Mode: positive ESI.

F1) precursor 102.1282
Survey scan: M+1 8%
102.128 (100, C6H16N+ (precursor)), 60.082 (16, C3H10N+ loss of C3H6), 74.097 (10, C4H12N+ loss of C2H4), 58.066 (8, C3H8N+ loss of C3H8), 74.061 (6), 100.052 (4)
Call: Ion formula C6H16N+; adduct and structure open. Likely class: Organonitrogen compounds. Confidence 1.00. Eluted at 10.3 min. Energy setting: 35.

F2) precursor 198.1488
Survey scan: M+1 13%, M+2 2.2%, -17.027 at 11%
123.081 (100, C8H11O+ loss of C3H9NO), 198.149 (38, C11H20NO2+ (precursor)), 122.097 (21, C8H12N+ loss of C3H8O2), 121.102 (14, C9H13+ loss of C2H7NO2), 181.122 (13, C11H17O2+ loss of NH3), 100.076 (9, C5H10NO+ loss of C6H10O), 141.092 (9, C8H13O2+ loss of C3H7N), 180.139 (9, C11H18NO+ loss of H2O), 101.060 (8, C5H9O2+ loss of C6H11N), 98.097 (7, C6H12N+)
Call: Ion formula C11H20NO2+; adduct and structure open. Confidence 1.00. Eluted at 10.4 min. Energy setting: 35.

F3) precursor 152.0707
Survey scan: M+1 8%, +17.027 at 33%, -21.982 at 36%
152.071 (100, C8H10NO2+ (precursor)), 124.076 (33, C7H10NO+ loss of CO), 134.097 (24), 73.066 (12), 110.061 (6, C6H8NO+ loss of C2H2O), 55.037 (5), 106.042 (5)
Call: Ion formula C8H10NO2+; adduct and structure open. Confidence 1.00. Eluted at 10.4 min. Energy setting: 35.
Ranked candidates for C8H9NO2 [M+H]+: Acetaminophen, CC(=O)Nc1ccc(O)cc1: 0.12; other: 0.88

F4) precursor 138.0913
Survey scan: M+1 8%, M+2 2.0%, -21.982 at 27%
138.092 (100, C8H12NO+ (precursor)), 121.089 (7), 120.081 (3, C8H10N+ loss of H2O), 68.047 (3), 60.053 (2)
Call: Ion formula C8H12NO+; adduct and structure open. Confidence 0.98. Eluted at 10.4 min. Energy setting: 35.

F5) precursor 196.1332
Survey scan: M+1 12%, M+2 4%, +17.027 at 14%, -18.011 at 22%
111.081 (100, C7H11O+ loss of C4H7NO), 109.102 (82, C8H13+ loss of C3H5NO2), 137.097 (47, C9H13O+ loss of C2H5NO), 196.134 (39, C11H18NO2+ (precursor)), 122.097 (38, C8H12N+ loss of C3H6O2), 123.081 (29, C8H11O+ loss of C3H7NO), 178.124 (16, C11H16NO+ loss of H2O), 136.113 (13, C9H14N+ loss of C2H4O2), 95.086 (13, C7H11+), 166.795 (11)
Call: Ion formula C11H18NO2+; adduct and structure open. Confidence 0.98. Eluted at 10.4 min. Energy setting: 35.

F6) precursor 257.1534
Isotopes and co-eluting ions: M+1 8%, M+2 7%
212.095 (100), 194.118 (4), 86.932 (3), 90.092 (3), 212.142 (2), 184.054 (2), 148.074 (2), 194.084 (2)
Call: Not annotated. Eluted at 10.5 min. Energy setting: 35.

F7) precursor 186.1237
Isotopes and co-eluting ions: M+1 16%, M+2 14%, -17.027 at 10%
186.124 (100, C8H16N3O2+ (precursor)), 140.118 (5, C7H14N3+ loss of CH2O2), 88.040 (3, C3H6NO2+ loss of C5H10N2), 98.097 (2, C6H12N+ loss of C2H4N2O2), 169.171 (2), 116.026 (1), 72.081 (1, C4H10N+), 75.104 (1)
Call: Ion formula C8H16N3O2+; adduct and structure open. Confidence 0.93. Eluted at 10.6 min. Energy setting: 35.

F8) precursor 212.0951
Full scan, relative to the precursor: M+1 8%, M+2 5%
212.095 (100, C7H18NO4S+ (precursor)), 90.092 (14, C4H12NO+), 123.011 (9, C3H7O3S+ loss of C4H11NO), 72.082 (5, C4H10N+), 168.069 (4, C5H14NO3S+ loss of C2H4O), 58.066 (1)
Call: Ion formula C7H18NO4S+; adduct and structure open. Likely class: Organic sulfonic acids and derivatives. Confidence 1.00. Eluted at 10.6 min. Energy setting: 35.
Ranked candidates for C7H17NO4S [M+H]+: C[N+](C)(CCO)CCCS(=O)(=O)[O-]: 0.30; other: 0.70

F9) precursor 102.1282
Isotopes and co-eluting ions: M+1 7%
102.128 (100, C6H16N+ (precursor)), 60.082 (17, C3H10N+ loss of C3H6), 58.066 (13, C3H8N+ loss of C3H8), 74.097 (10, C4H12N+ loss of C2H4)
Call: Ion formula C6H16N+; adduct and structure open. Likely class: Organonitrogen compounds. Confidence 0.92. Eluted at 10.7 min. Energy setting: 35.

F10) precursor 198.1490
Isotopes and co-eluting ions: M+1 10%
123.081 (100, C8H11O+ loss of C3H9NO), 198.149 (38, C11H20NO2+ (precursor)), 122.097 (19, C8H12N+ loss of C3H8O2), 121.102 (18, C9H13+ loss of C2H7NO2), 101.061 (13, C5H9O2+ loss of C6H11N), 181.124 (12, C11H17O2+ loss of NH3), 100.077 (12, C5H10NO+ loss of C6H10O), 98.097 (9, C6H12N+), 180.139 (8, C11H18NO+ loss of H2O), 141.092 (8, C8H13O2+ loss of C3H7N)
Call: Ion formula C11H20NO2+; adduct and structure open. Confidence 1.00. Eluted at 10.7 min. Energy setting: 35.

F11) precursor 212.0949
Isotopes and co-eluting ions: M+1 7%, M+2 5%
212.095 (100, C7H18NO4S+ (precursor)), 90.092 (14, C4H12NO+), 123.011 (11, C3H7O3S+ loss of C4H11NO), 72.081 (5, C4H10N+), 168.069 (5, C5H14NO3S+ loss of C2H4O), 58.066 (1, C3H8N+)
Call: Ion formula C7H18NO4S+; adduct and structure open. Likely class: Organic sulfonic acids and derivatives. Confidence 1.00. Eluted at 11.0 min. Energy setting: 35.
Ranked candidates for C7H17NO4S [M+H]+: C[N+](C)(CCO)CCCS(=O)(=O)[O-]: 0.30; other: 0.70

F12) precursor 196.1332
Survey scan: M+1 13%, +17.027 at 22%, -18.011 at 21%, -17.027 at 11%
111.081 (100, C7H11O+ loss of C4H7NO), 109.101 (79, C8H13+ loss of C3H5NO2), 123.081 (42, C8H11O+ loss of C3H7NO), 196.134 (38, C11H18NO2+ (precursor)), 137.097 (36, C9H13O+ loss of C2H5NO), 122.097 (29, C8H12N+ loss of C3H6O2), 95.086 (22, C7H11+), 178.123 (20, C11H16NO+ loss of H2O), 136.112 (17, C9H14N+ loss of C2H4O2), 154.123 (12, C9H16NO+ loss of C2H2O)
Call: Ion formula C11H18NO2+; adduct and structure open. Confidence 0.99. Eluted at 11.0 min. Energy setting: 35.

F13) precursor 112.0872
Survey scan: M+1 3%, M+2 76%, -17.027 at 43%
95.061 (100, C5H7N2+ loss of NH3), 112.088 (2, C5H10N3+ (precursor))
Call: [M+H]+ of C5H9N3: Histamine, NCCc1c[nH]cn1, or an isomer much like it. Likely class: Organonitrogen compounds. Confidence 0.93. Eluted at 11.0 min. Energy setting: 35.
Ranked candidates for C5H9N3 [M+H]+: Histamine, NCCc1c[nH]cn1: 0.48; other: 0.52

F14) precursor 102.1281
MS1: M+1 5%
102.128 (100, C6H16N+ (precursor)), 60.082 (16, C3H10N+ loss of C3H6), 74.097 (8, C4H12N+ loss of C2H4), 74.061 (7), 74.057 (5), 72.886 (4)
Call: Ion formula C6H16N+; adduct and structure open. Confidence 1.00. Eluted at 11.0 min. Energy setting: 35.

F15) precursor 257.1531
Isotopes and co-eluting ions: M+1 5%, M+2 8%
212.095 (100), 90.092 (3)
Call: Unassigned. Eluted at 11.0 min. Energy setting: 35.

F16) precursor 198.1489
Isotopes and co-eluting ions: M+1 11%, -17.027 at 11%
123.081 (100, C8H11O+ loss of C3H9NO), 198.149 (33, C11H20NO2+ (precursor)), 122.097 (19, C8H12N+ loss of C3H8O2), 121.102 (19, C9H13+ loss of C2H7NO2), 181.122 (17, C11H17O2+ loss of NH3), 101.060 (12, C5H9O2+ loss of C6H11N), 98.097 (11, C6H12N+), 100.077 (11, C5H10NO+ loss of C6H10O), 141.092 (9, C8H13O2+ loss of C3H7N), 180.140 (9, C11H18NO+ loss of H2O)
Call: Ion formula C11H20NO2+; adduct and structure open. Confidence 1.00. Eluted at 11.1 min. Energy setting: 35.

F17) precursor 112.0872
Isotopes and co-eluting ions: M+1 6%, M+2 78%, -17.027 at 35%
95.061 (100, C5H7N2+ loss of NH3)
Call: Ion formula C5H10N3+; adduct and structure open. Confidence 1.00. Eluted at 11.4 min. Energy setting: 35.
Ranked candidates for C5H9N3 [M+H]+: Betazole, NCCc1ccn[nH]1: 0.10; other: 0.90

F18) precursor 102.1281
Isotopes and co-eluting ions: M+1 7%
102.128 (100, C6H16N+ (precursor)), 60.082 (15, C3H10N+ loss of C3H6), 58.066 (10, C3H8N+ loss of C3H8), 74.097 (8, C4H12N+ loss of C2H4), 74.061 (7), 94.027 (4)
Call: Ion formula C6H16N+; adduct and structure open. Likely class: Organonitrogen compounds. Confidence 1.00. Eluted at 11.4 min. Energy setting: 35.

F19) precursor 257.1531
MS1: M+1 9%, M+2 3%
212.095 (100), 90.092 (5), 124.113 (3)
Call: No annotation. Eluted at 11.4 min. Energy setting: 35.

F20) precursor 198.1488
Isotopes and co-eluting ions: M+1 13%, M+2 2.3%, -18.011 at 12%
123.081 (100, C8H11O+ loss of C3H9NO), 198.149 (30, C11H20NO2+ (precursor)), 122.097 (18, C8H12N+ loss of C3H8O2), 121.101 (14, C9H13+ loss of C2H7NO2), 181.122 (13, C11H17O2+ loss of NH3), 101.060 (12, C5H9O2+ loss of C6H11N), 98.097 (8, C6H12N+), 141.092 (8, C8H13O2+ loss of C3H7N), 100.076 (7, C5H10NO+ loss of C6H10O), 180.140 (6, C11H18NO+ loss of H2O)
Call: Ion formula C11H20NO2+; adduct and structure open. Confidence 1.00. Eluted at 11.4 min. Energy setting: 35.

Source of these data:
Organism: Mus musculus
MS platform: Thermo Q Exactive Orbitrap
Preparation in this study: Cells rinsed in ice-cold ammonium acetate, extracted with 80% methanol, dried, resuspended in water/acetonitrile; ZIC-pHILIC HILIC column, Q-Exactive, polarity switching, MS1 resolution 70,000.
Material: primary NK cells from spleen
Treatment: IL-2 and IL-15 stimulation
Project: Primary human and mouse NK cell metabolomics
